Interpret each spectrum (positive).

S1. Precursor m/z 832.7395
535.4689 <1.00> C34H63O4+;
547.4670 <0.73>;
561.4863 <0.55> C36H65O4+;
587.4946 <0.49>;
533.4500 <0.41>;
832.7386 <0.40> C52H98NO6+ precursor;
573.4818 <0.35>;
575.5021 <0.20> C37H67O4+;
245.2231 <0.17>;
536.4722 <0.16>
ID: Lipid: TG 49:3 (C52H94O6, [M+NH4]+).

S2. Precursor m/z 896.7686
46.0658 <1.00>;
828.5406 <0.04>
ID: Unknown.

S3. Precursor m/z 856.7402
559.4688 <1.00> C36H63O4+;
599.5009 <0.99> C39H67O4+;
856.7350 <0.84> C54H98NO6+ precursor;
561.4890 <0.76>;
839.7036 <0.40>;
597.4866 <0.38> C39H65O4+;
337.2696 <0.24>;
562.4875 <0.20>;
535.4779 <0.17>;
573.4839 <0.15>
ID: Level 3: TG 51:5 | C54H94O6 | [M+NH4]+.

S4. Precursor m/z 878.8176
577.5175 <1.00> C37H69O4+;
605.5483 <0.97> C39H73O4+;
579.5333 <0.84> C37H71O4+;
878.8135 <0.39> C55H108NO6+ precursor;
580.5334 <0.18>;
578.5189 <0.18>;
239.2329 <0.09>;
69.0696 <0.08> C5H9+;
184.0691 <0.08>;
857.0031 <0.07>
ID: Level 3: TG 52:1 | C55H104O6 | [M+NH4]+.

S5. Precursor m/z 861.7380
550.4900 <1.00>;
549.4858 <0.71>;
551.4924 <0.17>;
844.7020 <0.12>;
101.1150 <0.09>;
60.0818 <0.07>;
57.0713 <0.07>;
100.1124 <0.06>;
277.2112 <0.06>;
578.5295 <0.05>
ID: Unknown.

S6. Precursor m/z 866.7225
521.4533 <1.00> C33H61O4+;
866.7105 <0.47>;
798.6644 <0.38>;
593.5176 <0.24> C40H67NO2+•;
849.6916 <0.16> C55H93O6+;
551.5065 <0.12> C38H65NO+•;
133.1010 <0.12> C10H13+;
97.1014 <0.12> C7H13+;
522.4593 <0.11>;
145.1010 <0.10> C11H13+
ID: Ion formula C55H96NO6+; adduct and structure open. Confidence 0.99.

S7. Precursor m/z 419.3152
71.0861 <1.00> C5H11+;
149.0224 <0.92> C8H5O3+;
57.0699 <0.78> C4H9+;
85.1011 <0.63> C6H13+;
43.0547 <0.31> C3H7+;
108.0431 <0.10>;
324.8072 <0.10>;
322.9220 <0.09>;
100.1112 <0.08>;
155.1028 <0.05>
ID: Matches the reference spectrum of Bis(3,5,5-trimethylhexyl) phthalate. Formula C26H42O4, ion [M+H]+, structure CC(CCOC(=O)c1ccccc1C(=O)OCCC(C)CC(C)(C)C)CC(C)(C)C. Ambiguous: Diisononyl phthalate (CC(C)CCCCCCOC(=O)c1ccccc1C(=O)OCCCCCCC(C)C) fits too. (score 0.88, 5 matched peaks).

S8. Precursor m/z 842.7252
575.5013 <1.00> C37H67O4+;
842.7203 <0.29> C53H96NO6+ precursor;
569.4523 <0.20>;
576.5048 <0.17>;
545.4561 <0.15> C35H61O4+;
825.6957 <0.14> C53H93O6+;
233.1898 <0.12> C16H25O+;
521.4526 <0.11>;
601.5120 <0.10>;
313.2717 <0.09>
ID: [M+NH4]+ of TG 50:5, C53H92O6 (rule-based lipid annotation).

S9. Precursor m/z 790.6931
575.5018 <1.00> C37H67O4+;
493.4258 <0.78> C31H57O4+;
495.4381 <0.71> C31H59O4+;
517.4225 <0.57> C33H57O4+;
549.4846 <0.31> C35H65O4+;
790.6865 <0.26> C49H92NO6+ precursor;
261.2188 <0.21>;
521.4554 <0.21> C33H61O4+;
573.4842 <0.21> C37H65O4+;
577.5143 <0.20>
ID: Lipid: TG 46:3 (C49H88O6, [M+NH4]+).

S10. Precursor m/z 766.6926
493.4240 <1.00> C31H57O4+;
467.4066 <0.88> C29H55O4+;
465.3924 <0.45> C29H53O4+;
577.5150 <0.32>;
495.4385 <0.29> C31H59O4+;
551.5003 <0.26> C35H67O4+;
549.4875 <0.23> C35H65O4+;
521.4550 <0.20> C33H61O4+;
605.5497 <0.19> C39H73O4+;
766.6920 <0.13> C47H92NO6+ precursor
ID: Level 3: TG 44:1 | C47H88O6 | [M+NH4]+.

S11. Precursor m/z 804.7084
507.4388 <1.00> C32H59O4+;
519.4399 <0.63> C33H59O4+;
587.5012 <0.47> C38H67O4+;
804.7056 <0.26> C50H94NO6+ precursor;
545.4481 <0.25>;
109.1012 <0.22> C8H13+;
505.4187 <0.19>;
508.4377 <0.18>;
573.4855 <0.15> C37H65O4+;
533.4488 <0.15>
ID: Level 3: TG 47:3 | C50H90O6 | [M+NH4]+. Sum composition; the individual chains are not resolved.

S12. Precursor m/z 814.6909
493.4228 <1.00> C31H57O4+;
184.0730 <0.63>;
287.2337 <0.28>;
575.5077 <0.25>;
573.4806 <0.24>;
55.0542 <0.22> C4H7+;
205.1600 <0.21>;
515.4073 <0.19> C33H55O4+;
467.4064 <0.18>;
797.6566 <0.18>
ID: Lipid: TG 48:5 (C51H88O6, [M+NH4]+). Sum composition; the individual chains are not resolved.

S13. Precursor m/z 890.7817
577.5167 <1.00> C37H69O4+;
617.5103 <0.95> C39H69O5+;
591.4971 <0.88> C37H67O5+;
890.7781 <0.28> C55H104NO7+ precursor;
873.7484 <0.24>;
592.4958 <0.19>;
603.5361 <0.18>;
822.6642 <0.14>;
545.4522 <0.14>;
578.5168 <0.12>
ID: Ion C55H104NO7+, likely [M+NH4]+ of C55H100O7; structure open. Confidence 0.95.

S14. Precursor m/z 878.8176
605.5457 <1.00>;
577.5173 <0.78> C37H69O4+;
579.5311 <0.71> C37H71O4+;
878.8107 <0.43> C55H108NO6+ precursor;
580.5361 <0.10>;
606.5579 <0.10>;
578.5230 <0.09>;
102.1292 <0.07>;
387.2680 <0.06>;
57.0710 <0.06>
ID: Level 3: TG 52:1 | C55H104O6 | [M+NH4]+.

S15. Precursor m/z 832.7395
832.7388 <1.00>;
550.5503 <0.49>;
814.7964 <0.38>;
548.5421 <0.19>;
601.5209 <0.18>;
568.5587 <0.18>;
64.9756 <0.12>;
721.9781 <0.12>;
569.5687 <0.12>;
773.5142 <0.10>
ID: No confident match or formula.

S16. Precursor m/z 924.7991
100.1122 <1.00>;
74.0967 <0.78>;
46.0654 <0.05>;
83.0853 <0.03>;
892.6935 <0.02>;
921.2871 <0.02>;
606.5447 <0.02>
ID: Ion formula C59H106NO6+; adduct and structure open. Likely class: Glycerolipids. Confidence 0.91.

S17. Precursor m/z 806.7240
509.4536 <1.00> C32H61O4+;
561.4851 <0.91> C36H65O4+;
547.4681 <0.69>;
521.4519 <0.63>;
535.4719 <0.46> C34H63O4+;
589.5176 <0.45> C38H69O4+;
184.0688 <0.35>;
575.5015 <0.33> C37H67O4+;
519.4370 <0.32>;
747.4973 <0.25>
ID: Lipid: TG 47:2 (C50H92O6, [M+NH4]+). Sum composition; the individual chains are not resolved.

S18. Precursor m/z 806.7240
507.4390 <1.00> C32H59O4+;
521.4567 <0.89> C33H61O4+;
547.4722 <0.58> C35H63O4+;
563.5022 <0.55> C36H67O4+;
535.4692 <0.54> C34H63O4+;
533.4579 <0.42>;
184.0744 <0.31>;
561.4870 <0.29> C36H65O4+;
589.5189 <0.21> C38H69O4+;
564.5096 <0.17>
ID: Level 3: TG 47:2 | C50H92O6 | [M+NH4]+.

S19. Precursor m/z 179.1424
67.0545 <1.00> C5H7+;
81.0704 <0.79> C6H9+;
93.0695 <0.60> C7H9+;
83.0474 <0.46>;
55.0180 <0.44> C3H3O+;
119.0857 <0.43> C9H11+;
41.0384 <0.38> C3H5+;
97.0657 <0.30>;
91.0558 <0.28>;
81.0346 <0.26>
ID: Ion formula C12H19O+; adduct and structure open. Confidence 1.00.
Structure candidates for C12H18O [M+H]+, most likely first: cyclododec-3-yn-1-one, O=C1CC#CCCCCCCCC1 (10%); something else (90%)

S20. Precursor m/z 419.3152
71.0860 <1.00> C5H11+;
149.0234 <0.67> C8H5O3+;
57.0706 <0.50> C4H9+;
85.1010 <0.41> C6H13+;
43.0546 <0.09> C3H7+;
164.8755 <0.04>;
55.0537 <0.04>;
90.9769 <0.04>;
43.0173 <0.04>;
293.8889 <0.03>
ID: C26H42O4, seen as [M+H]+. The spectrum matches Bis(3,5,5-trimethylhexyl) phthalate, O=C(OCCC(C)CC(C)(C)C)c1ccccc1C(=O)OCCC(C)CC(C)(C)C (MSI level 2). Stereochemistry is not determined. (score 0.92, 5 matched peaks).

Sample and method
Source: Homo sapiens
Mass spectrometer: 6545 Q-TOF LC/MS
Dataset: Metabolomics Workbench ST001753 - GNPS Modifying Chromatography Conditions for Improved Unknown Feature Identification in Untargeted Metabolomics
